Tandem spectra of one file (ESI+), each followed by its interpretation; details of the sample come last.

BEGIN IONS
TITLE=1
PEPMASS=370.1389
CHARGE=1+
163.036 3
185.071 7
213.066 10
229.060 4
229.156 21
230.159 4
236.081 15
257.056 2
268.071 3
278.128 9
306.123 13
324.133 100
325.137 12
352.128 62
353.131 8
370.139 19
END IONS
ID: Ion C19H20N3O5+, likely [M+H]+ of C19H19N3O5; structure open. Confidence 1.00. Retention time: 313 s.
Peak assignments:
- 185.071 = C11H9N2O+
- 213.066 = C12H9N2O2+
- 236.081 = C14H10N3O+
- 278.128 = C17H16N3O+
- 306.123 = C18H16N3O2+
- 324.133 = C18H18N3O3+
- 352.128 = C19H18N3O4+
- 370.139 = precursor

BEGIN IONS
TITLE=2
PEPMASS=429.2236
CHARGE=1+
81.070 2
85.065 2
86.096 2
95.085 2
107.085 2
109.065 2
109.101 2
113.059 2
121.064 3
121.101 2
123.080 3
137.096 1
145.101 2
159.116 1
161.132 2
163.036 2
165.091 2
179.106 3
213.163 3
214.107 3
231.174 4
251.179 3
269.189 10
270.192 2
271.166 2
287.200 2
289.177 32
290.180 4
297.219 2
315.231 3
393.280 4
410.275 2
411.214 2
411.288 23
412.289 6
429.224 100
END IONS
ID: Ion C23H34NaO6+, likely [M+Na]+ of C23H34O6; structure open. Confidence 0.94. Retention time: 317 s.
Peak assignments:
- 81.070 = C6H9+
- 85.065 = C5H9O+
- 95.085 = C7H11+
- 107.085 = C8H11+
- 109.065 = C7H9O+
- 109.101 = C8H13+
- 113.059 = C6H9O2+
- 121.064 = C8H9O+
- 123.080 = C8H11O+
- 137.096 = C9H13O+
- 145.101 = C11H13+
- 159.116 = C12H15+
- 161.132 = C12H17+
- 163.036 = C7H8NaO3+
- 165.091 = C10H13O2+
- 179.106 = C11H15O2+
- 213.163 = C16H21+
- 231.174 = C16H23O+
- 251.179 = C19H23+
- 269.189 = C19H25O+
- 271.166 = C16H24NaO2+
- 287.200 = C19H27O2+
- 289.177 = C16H26NaO3+
- 315.231 = C21H31O2+
- 411.214 = C23H32NaO5+
- 429.224 = precursor

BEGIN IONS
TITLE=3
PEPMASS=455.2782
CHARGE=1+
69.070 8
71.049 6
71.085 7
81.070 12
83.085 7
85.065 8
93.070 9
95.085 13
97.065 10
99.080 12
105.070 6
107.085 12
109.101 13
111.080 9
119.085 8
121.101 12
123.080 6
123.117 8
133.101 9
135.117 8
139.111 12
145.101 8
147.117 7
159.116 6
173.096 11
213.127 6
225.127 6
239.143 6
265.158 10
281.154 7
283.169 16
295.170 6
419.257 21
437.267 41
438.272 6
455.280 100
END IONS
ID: Ion formula C28H39O5+; adduct and structure open. Confidence 0.99. Retention time: 318 s.
Peak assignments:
- 69.070 = C5H9+
- 71.049 = C4H7O+
- 71.085 = C5H11+
- 81.070 = C6H9+
- 83.085 = C6H11+
- 85.065 = C5H9O+
- 93.070 = C7H9+
- 95.085 = C7H11+
- 97.065 = C6H9O+
- 99.080 = C6H11O+
- 105.070 = C8H9+
- 107.085 = C8H11+
- 109.101 = C8H13+
- 111.080 = C7H11O+
- 119.085 = C9H11+
- 123.080 = C8H11O+
- 123.117 = C9H15+
- 133.101 = C10H13+
- 135.117 = C10H15+
- 139.111 = C9H15O+
- 145.101 = C11H13+
- 147.117 = C11H15+
- 159.116 = C12H15+
- 173.096 = C12H13O+
- 213.127 = C15H17O+
- 225.127 = C16H17O+
- 239.143 = C17H19O+
- 265.158 = C19H21O+
- 281.154 = C19H21O2+
- 283.169 = C19H23O2+
- 295.170 = C20H23O2+
- 419.257 = C28H35O3+
- 437.267 = C28H37O4+
- 455.280 = precursor

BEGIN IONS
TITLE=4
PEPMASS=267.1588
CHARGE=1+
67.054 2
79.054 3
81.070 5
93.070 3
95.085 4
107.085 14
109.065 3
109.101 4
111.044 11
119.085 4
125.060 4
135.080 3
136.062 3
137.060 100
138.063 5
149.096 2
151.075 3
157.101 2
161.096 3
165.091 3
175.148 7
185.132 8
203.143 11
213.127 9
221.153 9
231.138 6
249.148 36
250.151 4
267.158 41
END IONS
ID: Ion formula C15H23O4+; adduct and structure open. Confidence 1.00. Retention time: 318 s.
Peak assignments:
- 81.070 = C6H9+
- 95.085 = C7H11+
- 107.085 = C8H11+
- 111.044 = C6H7O2+
- 119.085 = C9H11+
- 125.060 = C7H9O2+
- 137.060 = C8H9O2+
- 175.148 = C13H19+
- 185.132 = C14H17+
- 203.143 = C14H19O+
- 213.127 = C15H17O+
- 221.153 = C14H21O2+
- 231.138 = C15H19O2+
- 249.148 = C15H21O3+
- 267.158 = precursor

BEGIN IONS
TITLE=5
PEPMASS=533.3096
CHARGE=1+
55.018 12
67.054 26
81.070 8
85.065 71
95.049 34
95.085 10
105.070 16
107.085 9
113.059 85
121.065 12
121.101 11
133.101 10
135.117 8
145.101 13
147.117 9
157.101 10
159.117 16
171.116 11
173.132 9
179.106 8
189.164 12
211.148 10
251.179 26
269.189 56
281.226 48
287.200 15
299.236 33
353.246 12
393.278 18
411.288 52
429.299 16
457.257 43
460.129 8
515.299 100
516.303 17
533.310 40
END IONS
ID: Ion formula C30H45O8+; adduct and structure open. Confidence 0.99. Retention time: 319 s.
Peak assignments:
- 55.018 = C3H3O+
- 67.054 = C5H7+
- 81.070 = C6H9+
- 85.065 = C5H9O+
- 95.049 = C6H7O+
- 95.085 = C7H11+
- 105.070 = C8H9+
- 107.085 = C8H11+
- 113.059 = C6H9O2+
- 121.065 = C8H9O+
- 133.101 = C10H13+
- 135.117 = C10H15+
- 145.101 = C11H13+
- 147.117 = C11H15+
- 157.101 = C12H13+
- 159.117 = C12H15+
- 171.116 = C13H15+
- 173.132 = C13H17+
- 179.106 = C11H15O2+
- 189.164 = C14H21+
- 211.148 = C16H19+
- 251.179 = C19H23+
- 269.189 = C19H25O+
- 281.226 = C21H29+
- 287.200 = C19H27O2+
- 299.236 = C21H31O+
- 353.246 = C24H33O2+
- 393.278 = C27H37O2+
- 411.288 = C27H39O3+
- 429.299 = C27H41O4+
- 457.257 = C27H37O6+
- 515.299 = C30H43O7+
- 533.310 = precursor

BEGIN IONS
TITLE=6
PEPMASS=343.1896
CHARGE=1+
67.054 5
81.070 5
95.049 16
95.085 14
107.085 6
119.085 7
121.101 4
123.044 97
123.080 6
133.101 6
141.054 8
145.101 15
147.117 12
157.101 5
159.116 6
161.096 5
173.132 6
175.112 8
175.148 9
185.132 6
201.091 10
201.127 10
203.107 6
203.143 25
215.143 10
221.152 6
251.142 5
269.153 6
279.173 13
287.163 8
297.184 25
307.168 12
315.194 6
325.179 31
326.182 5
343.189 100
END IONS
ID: Ion formula C21H27O4+; adduct and structure open. Likely class: Prenol lipids. Confidence 1.00. Retention time: 319 s.
Peak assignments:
- 67.054 = C5H7+
- 81.070 = C6H9+
- 95.049 = C6H7O+
- 95.085 = C7H11+
- 107.085 = C8H11+
- 119.085 = C9H11+
- 123.044 = C7H7O2+
- 123.080 = C8H11O+
- 133.101 = C10H13+
- 141.054 = C7H9O3+
- 145.101 = C11H13+
- 147.117 = C11H15+
- 157.101 = C12H13+
- 159.116 = C12H15+
- 161.096 = C11H13O+
- 173.132 = C13H17+
- 175.112 = C12H15O+
- 175.148 = C13H19+
- 185.132 = C14H17+
- 201.091 = C13H13O2+
- 201.127 = C14H17O+
- 203.107 = C13H15O2+
- 203.143 = C14H19O+
- 215.143 = C15H19O+
- 221.152 = C14H21O2+
- 251.142 = C18H19O+
- 269.153 = C18H21O2+
- 279.173 = C20H23O+
- 287.163 = C18H23O3+
- 297.184 = C20H25O2+
- 307.168 = C21H23O2+
- 315.194 = C20H27O3+
- 325.179 = C21H25O3+
- 343.189 = precursor

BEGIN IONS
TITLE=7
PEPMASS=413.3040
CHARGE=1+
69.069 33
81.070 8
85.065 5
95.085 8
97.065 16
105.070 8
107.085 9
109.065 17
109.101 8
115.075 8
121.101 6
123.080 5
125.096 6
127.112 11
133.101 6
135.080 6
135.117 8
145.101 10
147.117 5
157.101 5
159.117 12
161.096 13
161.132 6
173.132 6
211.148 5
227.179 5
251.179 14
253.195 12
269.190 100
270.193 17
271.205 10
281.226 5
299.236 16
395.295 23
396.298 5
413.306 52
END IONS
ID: Ion formula C27H41O3+; adduct and structure open. Confidence 1.00. Retention time: 320 s.
Peak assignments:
- 69.069 = C5H9+
- 81.070 = C6H9+
- 85.065 = C5H9O+
- 95.085 = C7H11+
- 97.065 = C6H9O+
- 105.070 = C8H9+
- 107.085 = C8H11+
- 109.065 = C7H9O+
- 109.101 = C8H13+
- 115.075 = C6H11O2+
- 123.080 = C8H11O+
- 125.096 = C8H13O+
- 127.112 = C8H15O+
- 133.101 = C10H13+
- 135.080 = C9H11O+
- 135.117 = C10H15+
- 145.101 = C11H13+
- 147.117 = C11H15+
- 157.101 = C12H13+
- 159.117 = C12H15+
- 161.096 = C11H13O+
- 161.132 = C12H17+
- 173.132 = C13H17+
- 211.148 = C16H19+
- 227.179 = C17H23+
- 251.179 = C19H23+
- 253.195 = C19H25+
- 269.190 = C19H25O+
- 271.205 = C19H27O+
- 281.226 = C21H29+
- 299.236 = C21H31O+
- 395.295 = C27H39O2+
- 413.306 = precursor

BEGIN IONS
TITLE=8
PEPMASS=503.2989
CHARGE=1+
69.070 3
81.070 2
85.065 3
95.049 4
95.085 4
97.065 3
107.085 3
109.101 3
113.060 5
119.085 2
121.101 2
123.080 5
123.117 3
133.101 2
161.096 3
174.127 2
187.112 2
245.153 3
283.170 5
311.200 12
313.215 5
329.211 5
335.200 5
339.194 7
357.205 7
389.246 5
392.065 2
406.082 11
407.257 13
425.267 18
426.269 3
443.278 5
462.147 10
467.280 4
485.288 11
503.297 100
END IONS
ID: Ion formula C29H43O7+; adduct and structure open. Confidence 0.99. Retention time: 321 s.
Peak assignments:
- 69.070 = C5H9+
- 81.070 = C6H9+
- 85.065 = C5H9O+
- 95.049 = C6H7O+
- 95.085 = C7H11+
- 97.065 = C6H9O+
- 107.085 = C8H11+
- 109.101 = C8H13+
- 113.060 = C6H9O2+
- 119.085 = C9H11+
- 123.080 = C8H11O+
- 123.117 = C9H15+
- 133.101 = C10H13+
- 161.096 = C11H13O+
- 187.112 = C13H15O+
- 245.153 = C16H21O2+
- 311.200 = C21H27O2+
- 313.215 = C21H29O2+
- 329.211 = C21H29O3+
- 339.194 = C22H27O3+
- 357.205 = C22H29O4+
- 389.246 = C27H33O2+
- 407.257 = C27H35O3+
- 425.267 = C27H37O4+
- 443.278 = C27H39O5+
- 485.288 = C29H41O6+
- 503.297 = precursor

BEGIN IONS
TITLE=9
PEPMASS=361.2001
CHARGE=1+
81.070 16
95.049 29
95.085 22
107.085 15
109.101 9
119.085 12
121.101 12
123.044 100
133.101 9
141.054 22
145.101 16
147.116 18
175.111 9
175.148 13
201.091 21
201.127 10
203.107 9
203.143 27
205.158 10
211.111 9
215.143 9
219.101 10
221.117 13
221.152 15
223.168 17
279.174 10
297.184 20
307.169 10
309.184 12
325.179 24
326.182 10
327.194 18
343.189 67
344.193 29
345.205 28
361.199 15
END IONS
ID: Ion formula C21H29O5+; adduct and structure open. Likely class: Prenol lipids. Confidence 1.00. Retention time: 321 s.
Peak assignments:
- 81.070 = C6H9+
- 95.049 = C6H7O+
- 95.085 = C7H11+
- 107.085 = C8H11+
- 109.101 = C8H13+
- 119.085 = C9H11+
- 123.044 = C7H7O2+
- 133.101 = C10H13+
- 141.054 = C7H9O3+
- 145.101 = C11H13+
- 147.116 = C11H15+
- 175.111 = C12H15O+
- 175.148 = C13H19+
- 201.091 = C13H13O2+
- 201.127 = C14H17O+
- 203.107 = C13H15O2+
- 203.143 = C14H19O+
- 205.158 = C14H21O+
- 211.111 = C15H15O+
- 215.143 = C15H19O+
- 219.101 = C13H15O3+
- 221.117 = C13H17O3+
- 221.152 = C14H21O2+
- 223.168 = C14H23O2+
- 279.174 = C20H23O+
- 297.184 = C20H25O2+
- 307.169 = C21H23O2+
- 325.179 = C21H25O3+
- 343.189 = C21H27O4+
- 361.199 = precursor

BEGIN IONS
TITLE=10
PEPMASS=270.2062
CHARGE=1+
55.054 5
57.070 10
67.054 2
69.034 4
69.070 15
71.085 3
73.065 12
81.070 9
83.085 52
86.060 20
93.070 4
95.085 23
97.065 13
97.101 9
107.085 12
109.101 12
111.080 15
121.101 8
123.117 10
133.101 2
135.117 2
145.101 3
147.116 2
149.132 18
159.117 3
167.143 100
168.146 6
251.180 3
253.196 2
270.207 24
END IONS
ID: Ion formula C15H28NO3+; adduct and structure open. Confidence 0.96. Retention time: 323 s.
Peak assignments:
- 55.054 = C4H7+
- 57.070 = C4H9+
- 69.070 = C5H9+
- 73.065 = C4H9O+
- 81.070 = C6H9+
- 83.085 = C6H11+
- 86.060 = C4H8NO+
- 93.070 = C7H9+
- 95.085 = C7H11+
- 97.065 = C6H9O+
- 97.101 = C7H13+
- 107.085 = C8H11+
- 109.101 = C8H13+
- 111.080 = C7H11O+
- 123.117 = C9H15+
- 149.132 = C11H17+
- 167.143 = C11H19O+
- 270.207 = precursor

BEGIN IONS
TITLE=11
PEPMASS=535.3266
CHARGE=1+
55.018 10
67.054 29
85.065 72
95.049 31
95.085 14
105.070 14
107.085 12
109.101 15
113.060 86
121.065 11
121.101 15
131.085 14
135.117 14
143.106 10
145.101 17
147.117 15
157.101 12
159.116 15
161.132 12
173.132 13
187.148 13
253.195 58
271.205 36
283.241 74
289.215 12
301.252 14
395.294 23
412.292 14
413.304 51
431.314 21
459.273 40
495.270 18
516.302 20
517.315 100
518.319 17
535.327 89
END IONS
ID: Ion C30H47O8+, likely [M+H]+ of C30H46O8; structure open. Confidence 0.94. Retention time: 325 s.
Peak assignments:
- 55.018 = C3H3O+
- 67.054 = C5H7+
- 85.065 = C5H9O+
- 95.049 = C6H7O+
- 95.085 = C7H11+
- 105.070 = C8H9+
- 107.085 = C8H11+
- 109.101 = C8H13+
- 113.060 = C6H9O2+
- 121.065 = C8H9O+
- 131.085 = C10H11+
- 135.117 = C10H15+
- 143.106 = C8H15O2+
- 145.101 = C11H13+
- 147.117 = C11H15+
- 157.101 = C12H13+
- 159.116 = C12H15+
- 161.132 = C12H17+
- 173.132 = C13H17+
- 187.148 = C14H19+
- 253.195 = C19H25+
- 271.205 = C19H27O+
- 283.241 = C21H31+
- 289.215 = C19H29O2+
- 301.252 = C21H33O+
- 395.294 = C27H39O2+
- 413.304 = C27H41O3+
- 431.314 = C27H43O4+
- 459.273 = C27H39O6+
- 517.315 = C30H45O7+
- 535.327 = precursor

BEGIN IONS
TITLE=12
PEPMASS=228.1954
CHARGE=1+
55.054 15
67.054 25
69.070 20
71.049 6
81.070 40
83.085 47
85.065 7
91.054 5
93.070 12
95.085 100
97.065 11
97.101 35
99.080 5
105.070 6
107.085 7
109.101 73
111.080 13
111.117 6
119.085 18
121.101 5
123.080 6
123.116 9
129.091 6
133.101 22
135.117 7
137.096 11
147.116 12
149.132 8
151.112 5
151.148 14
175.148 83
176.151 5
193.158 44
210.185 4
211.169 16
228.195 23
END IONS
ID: Ion formula C13H26NO2+; adduct and structure open. Likely class: Fatty Acyls. Confidence 1.00. Retention time: 329 s.
Peak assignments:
- 55.054 = C4H7+
- 67.054 = C5H7+
- 69.070 = C5H9+
- 71.049 = C4H7O+
- 81.070 = C6H9+
- 83.085 = C6H11+
- 85.065 = C5H9O+
- 91.054 = C7H7+
- 93.070 = C7H9+
- 95.085 = C7H11+
- 97.065 = C6H9O+
- 97.101 = C7H13+
- 99.080 = C6H11O+
- 105.070 = C8H9+
- 107.085 = C8H11+
- 109.101 = C8H13+
- 111.080 = C7H11O+
- 111.117 = C8H15+
- 119.085 = C9H11+
- 123.080 = C8H11O+
- 123.116 = C9H15+
- 129.091 = C7H13O2+
- 133.101 = C10H13+
- 135.117 = C10H15+
- 147.116 = C11H15+
- 149.132 = C11H17+
- 151.112 = C10H15O+
- 151.148 = C11H19+
- 175.148 = C13H19+
- 193.158 = C13H21O+
- 210.185 = C13H24NO+
- 211.169 = C13H23O2+
- 228.195 = precursor

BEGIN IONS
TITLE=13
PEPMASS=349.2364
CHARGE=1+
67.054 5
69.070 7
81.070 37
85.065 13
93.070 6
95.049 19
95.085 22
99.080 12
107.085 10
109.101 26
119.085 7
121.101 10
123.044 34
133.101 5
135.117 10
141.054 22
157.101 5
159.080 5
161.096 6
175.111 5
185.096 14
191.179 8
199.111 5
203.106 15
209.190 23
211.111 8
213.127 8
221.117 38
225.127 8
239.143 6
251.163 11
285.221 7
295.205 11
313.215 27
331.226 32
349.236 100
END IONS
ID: Ion formula C21H33O4+; adduct and structure open. Confidence 1.00. Retention time: 331 s.
Peak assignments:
- 67.054 = C5H7+
- 69.070 = C5H9+
- 81.070 = C6H9+
- 85.065 = C5H9O+
- 93.070 = C7H9+
- 95.049 = C6H7O+
- 95.085 = C7H11+
- 99.080 = C6H11O+
- 107.085 = C8H11+
- 109.101 = C8H13+
- 119.085 = C9H11+
- 123.044 = C7H7O2+
- 133.101 = C10H13+
- 135.117 = C10H15+
- 141.054 = C7H9O3+
- 157.101 = C12H13+
- 159.080 = C11H11O+
- 161.096 = C11H13O+
- 175.111 = C12H15O+
- 185.096 = C13H13O+
- 191.179 = C14H23+
- 203.106 = C13H15O2+
- 209.190 = C14H25O+
- 221.117 = C13H17O3+
- 251.163 = C15H23O3+
- 285.221 = C20H29O+
- 295.205 = C21H27O+
- 313.215 = C21H29O2+
- 331.226 = C21H31O3+
- 349.236 = precursor

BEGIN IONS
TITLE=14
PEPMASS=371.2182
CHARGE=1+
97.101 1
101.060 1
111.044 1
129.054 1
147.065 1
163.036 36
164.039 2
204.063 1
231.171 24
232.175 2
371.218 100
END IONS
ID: Ion C21H32NaO4+, likely [M+Na]+ of C21H32O4; structure open. Confidence 0.91. Retention time: 331 s.
Possible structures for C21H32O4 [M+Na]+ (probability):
- ACTG toxin B, CC(C)=CCC=C(C)C1CCC(C)(O)C1CC1=C(O)CCC(O)C1=O, p=6%
- CC(C)=CCCC(C)C1(O)CCC2(C)OC3=C(CC21)C(=O)C(O)CC3, p=6%
- Tricycloalternarene I, CC(C)=CCCC(C)(O)C1CCC2(C)OC3=C(CC12)C(=O)C(O)CC3, p=4%
- something else, p=84%
Peak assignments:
- 163.036 = C7H8NaO3+
- 231.171 = C14H24NaO+
- 371.218 = precursor

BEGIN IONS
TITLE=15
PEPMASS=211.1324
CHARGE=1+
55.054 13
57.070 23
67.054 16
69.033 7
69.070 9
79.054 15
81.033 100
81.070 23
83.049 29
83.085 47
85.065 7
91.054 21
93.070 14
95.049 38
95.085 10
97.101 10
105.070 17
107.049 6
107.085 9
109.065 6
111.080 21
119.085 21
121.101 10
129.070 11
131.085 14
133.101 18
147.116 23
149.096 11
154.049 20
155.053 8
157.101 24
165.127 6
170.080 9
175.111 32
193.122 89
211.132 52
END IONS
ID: Ion formula C12H19O3+; adduct and structure open. Confidence 1.00. Retention time: 332 s.
Peak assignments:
- 55.054 = C4H7+
- 57.070 = C4H9+
- 67.054 = C5H7+
- 69.033 = C4H5O+
- 69.070 = C5H9+
- 79.054 = C6H7+
- 81.033 = C5H5O+
- 81.070 = C6H9+
- 83.049 = C5H7O+
- 83.085 = C6H11+
- 85.065 = C5H9O+
- 91.054 = C7H7+
- 93.070 = C7H9+
- 95.049 = C6H7O+
- 95.085 = C7H11+
- 97.101 = C7H13+
- 105.070 = C8H9+
- 107.049 = C7H7O+
- 107.085 = C8H11+
- 109.065 = C7H9O+
- 111.080 = C7H11O+
- 119.085 = C9H11+
- 129.070 = C10H9+
- 131.085 = C10H11+
- 133.101 = C10H13+
- 147.116 = C11H15+
- 149.096 = C10H13O+
- 157.101 = C12H13+
- 165.127 = C11H17O+
- 175.111 = C12H15O+
- 193.122 = C12H17O2+
- 211.132 = precursor

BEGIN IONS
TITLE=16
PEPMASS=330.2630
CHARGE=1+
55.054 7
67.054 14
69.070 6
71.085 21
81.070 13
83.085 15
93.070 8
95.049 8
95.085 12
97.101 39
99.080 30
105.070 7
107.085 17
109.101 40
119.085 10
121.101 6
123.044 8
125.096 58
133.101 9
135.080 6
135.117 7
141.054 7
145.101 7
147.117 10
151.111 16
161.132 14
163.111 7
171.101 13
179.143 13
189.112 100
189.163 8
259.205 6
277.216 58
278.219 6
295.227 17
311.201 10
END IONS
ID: Ion C18H36NO4+, likely [M+NH4]+ of C18H32O4; structure open. Confidence 0.93. Retention time: 333 s.
Peak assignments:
- 55.054 = C4H7+
- 67.054 = C5H7+
- 69.070 = C5H9+
- 71.085 = C5H11+
- 81.070 = C6H9+
- 83.085 = C6H11+
- 93.070 = C7H9+
- 95.049 = C6H7O+
- 95.085 = C7H11+
- 97.101 = C7H13+
- 99.080 = C6H11O+
- 105.070 = C8H9+
- 107.085 = C8H11+
- 109.101 = C8H13+
- 119.085 = C9H11+
- 123.044 = C7H7O2+
- 125.096 = C8H13O+
- 133.101 = C10H13+
- 135.080 = C9H11O+
- 135.117 = C10H15+
- 141.054 = C7H9O3+
- 145.101 = C11H13+
- 147.117 = C11H15+
- 151.111 = C10H15O+
- 161.132 = C12H17+
- 163.111 = C11H15O+
- 171.101 = C9H15O3+
- 179.143 = C12H19O+
- 189.112 = C9H17O4+
- 259.205 = C18H27O+
- 277.216 = C18H29O2+
- 295.227 = C18H31O3+

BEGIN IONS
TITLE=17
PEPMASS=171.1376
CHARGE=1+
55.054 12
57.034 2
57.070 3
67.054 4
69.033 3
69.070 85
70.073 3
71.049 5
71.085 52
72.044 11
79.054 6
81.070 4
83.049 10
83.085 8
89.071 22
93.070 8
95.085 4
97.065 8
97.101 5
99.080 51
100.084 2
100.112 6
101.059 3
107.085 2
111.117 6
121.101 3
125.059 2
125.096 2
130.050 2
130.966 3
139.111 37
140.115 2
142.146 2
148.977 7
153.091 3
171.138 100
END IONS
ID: Ion formula C10H19O2+; adduct and structure open. Confidence 1.00. Retention time: 333 s.
Peak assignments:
- 55.054 = C4H7+
- 67.054 = C5H7+
- 69.070 = C5H9+
- 71.049 = C4H7O+
- 71.085 = C5H11+
- 79.054 = C6H7+
- 81.070 = C6H9+
- 83.049 = C5H7O+
- 83.085 = C6H11+
- 93.070 = C7H9+
- 95.085 = C7H11+
- 97.065 = C6H9O+
- 97.101 = C7H13+
- 99.080 = C6H11O+
- 111.117 = C8H15+
- 139.111 = C9H15O+
- 171.138 = precursor

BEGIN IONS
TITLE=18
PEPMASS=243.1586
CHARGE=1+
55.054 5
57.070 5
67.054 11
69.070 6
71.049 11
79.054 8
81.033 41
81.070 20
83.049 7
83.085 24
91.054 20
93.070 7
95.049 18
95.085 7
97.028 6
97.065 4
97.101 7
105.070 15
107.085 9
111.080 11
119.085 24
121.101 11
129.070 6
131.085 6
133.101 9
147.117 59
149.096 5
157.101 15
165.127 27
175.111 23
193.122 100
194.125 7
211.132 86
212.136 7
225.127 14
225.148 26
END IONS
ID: Ion C13H23O4+, likely [M+H]+ of C13H22O4; structure open. Confidence 0.94. Retention time: 333 s.
Peak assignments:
- 55.054 = C4H7+
- 57.070 = C4H9+
- 67.054 = C5H7+
- 69.070 = C5H9+
- 71.049 = C4H7O+
- 79.054 = C6H7+
- 81.033 = C5H5O+
- 81.070 = C6H9+
- 83.049 = C5H7O+
- 83.085 = C6H11+
- 91.054 = C7H7+
- 93.070 = C7H9+
- 95.049 = C6H7O+
- 95.085 = C7H11+
- 97.028 = C5H5O2+
- 97.065 = C6H9O+
- 97.101 = C7H13+
- 105.070 = C8H9+
- 107.085 = C8H11+
- 111.080 = C7H11O+
- 119.085 = C9H11+
- 129.070 = C10H9+
- 131.085 = C10H11+
- 133.101 = C10H13+
- 147.117 = C11H15+
- 149.096 = C10H13O+
- 157.101 = C12H13+
- 165.127 = C11H17O+
- 175.111 = C12H15O+
- 193.122 = C12H17O2+
- 211.132 = C12H19O3+
- 225.148 = C13H21O3+

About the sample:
Source: Alternaria
Mass spectrometer: Q Exactive
Sample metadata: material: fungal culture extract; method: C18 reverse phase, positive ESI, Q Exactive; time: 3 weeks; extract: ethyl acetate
Title: Chemical and Genetic Fungal Diversity
